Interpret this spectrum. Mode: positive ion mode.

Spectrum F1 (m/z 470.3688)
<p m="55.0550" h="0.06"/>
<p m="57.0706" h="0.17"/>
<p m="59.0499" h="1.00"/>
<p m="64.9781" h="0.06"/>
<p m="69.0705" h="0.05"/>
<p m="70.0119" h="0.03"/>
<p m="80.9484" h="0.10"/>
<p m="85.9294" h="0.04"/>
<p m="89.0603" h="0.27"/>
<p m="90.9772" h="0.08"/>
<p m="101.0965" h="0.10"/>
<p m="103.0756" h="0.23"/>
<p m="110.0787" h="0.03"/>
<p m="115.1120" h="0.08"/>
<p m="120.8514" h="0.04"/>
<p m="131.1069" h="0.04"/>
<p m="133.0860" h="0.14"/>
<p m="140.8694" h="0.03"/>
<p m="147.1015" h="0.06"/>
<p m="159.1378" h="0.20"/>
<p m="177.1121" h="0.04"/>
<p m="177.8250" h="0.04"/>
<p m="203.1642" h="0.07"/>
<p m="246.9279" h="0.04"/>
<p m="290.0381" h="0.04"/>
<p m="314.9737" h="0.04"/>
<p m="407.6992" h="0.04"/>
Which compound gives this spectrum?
Ion C23H52NO8+, likely [M+NH4]+ of C23H48O8; structure open. Class: Organooxygen compounds. (p = 0.94). It comes off at 279 s.
Fragment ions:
55.0550 C4H7+
57.0706 C4H9+
59.0499 C3H7O+
69.0705 C5H9+
89.0603 C4H9O2+
101.0965 C6H13O+
103.0756 C5H11O2+
115.1120 C7H15O+
131.1069 C7H15O2+
133.0860 C6H13O3+
147.1015 C7H15O3+
159.1378 C9H19O2+
177.1121 C8H17O4+
203.1642 C11H23O3+

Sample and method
Source: Homo sapiens
Instrument: Q Exactive
Material: blood plasma
Data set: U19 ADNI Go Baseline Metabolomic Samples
